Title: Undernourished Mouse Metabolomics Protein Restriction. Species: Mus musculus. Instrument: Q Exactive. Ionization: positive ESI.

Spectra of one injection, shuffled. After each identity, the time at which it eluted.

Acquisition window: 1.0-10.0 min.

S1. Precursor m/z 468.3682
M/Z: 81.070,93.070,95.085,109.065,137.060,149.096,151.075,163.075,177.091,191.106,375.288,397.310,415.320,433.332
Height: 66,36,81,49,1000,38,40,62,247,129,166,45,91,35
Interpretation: The ion is C27H50NO5+. RT 7.7 min.
Peaks: 81.070 C6H9+ | 95.085 C7H11+ | 109.065 C7H9O+ | 137.060 C8H9O2+ | 163.075 C10H11O2+ | 177.091 C11H13O2+ | 191.106 C12H15O2+ | 375.288 C24H39O3+ | 397.310 C27H41O2+ | 415.320 C27H43O3+

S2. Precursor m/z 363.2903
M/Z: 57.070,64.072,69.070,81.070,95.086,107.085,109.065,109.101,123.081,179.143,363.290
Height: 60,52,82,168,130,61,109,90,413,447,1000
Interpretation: Level 3: related to FA 20:3, with +C3H4O (+56.0262 Da). That gives C23H38O3 ([M+H]+). Treat the relationship as a lead only. RT 8.8 min.
Peaks: 57.070 C4H9+ | 69.070 C5H9+ | 81.070 C6H9+ | 95.086 C7H11+ | 107.085 C8H11+ | 109.101 C8H13+ | 123.081 C8H11O+ | 179.143 C12H19O+ | 363.290 C23H39O3+ precursor

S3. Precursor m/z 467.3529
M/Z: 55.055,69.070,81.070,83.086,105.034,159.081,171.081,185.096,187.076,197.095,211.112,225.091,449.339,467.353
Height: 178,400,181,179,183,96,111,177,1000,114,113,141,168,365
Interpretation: The ion is C31H47O3+. RT 8.9 min.
Peaks: 55.055 C4H7+ | 69.070 C5H9+ | 81.070 C6H9+ | 83.086 C6H11+ | 105.034 C7H5O+ | 159.081 C11H11O+ | 171.081 C12H11O+ | 185.096 C13H13O+ | 187.076 C12H11O2+ | 197.095 C14H13O+ | 211.112 C15H15O+ | 225.091 C15H13O2+ | 449.339 C31H45O2+ | 467.353 C31H47O3+ precursor

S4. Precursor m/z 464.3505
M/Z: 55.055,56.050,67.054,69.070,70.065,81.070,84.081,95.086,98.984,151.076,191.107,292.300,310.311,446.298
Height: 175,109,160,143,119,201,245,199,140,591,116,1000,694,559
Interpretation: The ion is C24H51NO5P+. This ion alone may not settle the call. RT 8.0 min.
Peaks: 55.055 C4H7+ | 56.050 C3H6N+ | 67.054 C5H7+ | 69.070 C5H9+ | 70.065 C4H8N+ | 81.070 C6H9+ | 84.081 C5H10N+ | 95.086 C7H11+ | 98.984 H4O4P+ | 151.076 C9H11O2+ | 191.107 C12H15O2+ | 292.300 C20H38N+ | 310.311 C20H40NO+

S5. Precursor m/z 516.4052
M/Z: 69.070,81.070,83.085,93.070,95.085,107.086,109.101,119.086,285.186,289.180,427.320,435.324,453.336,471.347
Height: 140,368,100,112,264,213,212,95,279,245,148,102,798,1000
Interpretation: Ion formula probably C32H54NO4+. RT 7.4 min.
Peaks: 69.070 C5H9+ | 81.070 C6H9+ | 83.085 C6H11+ | 93.070 C7H9+ | 95.085 C7H11+ | 107.086 C8H11+ | 109.101 C8H13+ | 119.086 C9H11+ | 285.186 C19H25O2+ | 289.180 C18H25O3+ | 427.320 C28H43O3+ | 435.324 C30H43O2+ | 453.336 C30H45O3+ | 471.347 C30H47O4+

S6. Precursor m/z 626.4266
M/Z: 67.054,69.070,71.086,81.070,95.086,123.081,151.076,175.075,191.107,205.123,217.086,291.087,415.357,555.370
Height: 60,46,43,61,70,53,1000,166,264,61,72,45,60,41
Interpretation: Ion C34H60NO9+, likely [M+NH4]+ of C34H56O9; structure open. Class: Prenol lipids. RT 8.2 min.
Peaks: 67.054 C5H7+ | 69.070 C5H9+ | 71.086 C5H11+ | 81.070 C6H9+ | 95.086 C7H11+ | 123.081 C8H11O+ | 151.076 C9H11O2+ | 175.075 C11H11O2+ | 191.107 C12H15O2+ | 205.123 C13H17O2+ | 217.086 C13H13O3+ | 291.087 C15H15O6+ | 415.357 C28H47O2+ | 555.370 C34H51O6+

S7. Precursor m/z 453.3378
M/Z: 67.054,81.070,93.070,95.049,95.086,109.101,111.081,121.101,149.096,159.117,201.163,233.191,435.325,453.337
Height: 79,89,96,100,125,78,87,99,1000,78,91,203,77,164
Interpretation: The ion is C30H45O3+. RT 8.1 min.
Peaks: 67.054 C5H7+ | 81.070 C6H9+ | 93.070 C7H9+ | 95.049 C6H7O+ | 95.086 C7H11+ | 109.101 C8H13+ | 111.081 C7H11O+ | 121.101 C9H13+ | 149.096 C10H13O+ | 159.117 C12H15+ | 201.163 C15H21+ | 233.191 C16H25O+ | 435.325 C30H43O2+ | 453.337 C30H45O3+ precursor

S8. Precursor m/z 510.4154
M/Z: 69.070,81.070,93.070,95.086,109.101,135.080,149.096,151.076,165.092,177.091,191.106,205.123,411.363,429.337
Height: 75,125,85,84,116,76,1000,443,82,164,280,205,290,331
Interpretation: Formula only (level 4): ion C30H56NO5+; adduct uncertain. RT 7.8 min.
Peaks: 69.070 C5H9+ | 81.070 C6H9+ | 93.070 C7H9+ | 95.086 C7H11+ | 109.101 C8H13+ | 135.080 C9H11O+ | 149.096 C10H13O+ | 151.076 C9H11O2+ | 165.092 C10H13O2+ | 177.091 C11H13O2+ | 191.106 C12H15O2+ | 205.123 C13H17O2+ | 411.363 C29H47O+ | 429.337 C28H45O3+

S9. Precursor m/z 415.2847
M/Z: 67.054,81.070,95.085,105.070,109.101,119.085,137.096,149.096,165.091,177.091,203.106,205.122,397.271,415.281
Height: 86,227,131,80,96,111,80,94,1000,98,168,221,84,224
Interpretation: The ion is C26H39O4+. RT 7.7 min.
Peaks: 67.054 C5H7+ | 81.070 C6H9+ | 95.085 C7H11+ | 105.070 C8H9+ | 109.101 C8H13+ | 119.085 C9H11+ | 137.096 C9H13O+ | 149.096 C10H13O+ | 165.091 C10H13O2+ | 177.091 C11H13O2+ | 203.106 C13H15O2+ | 205.122 C13H17O2+ | 415.281 C26H39O4+ precursor
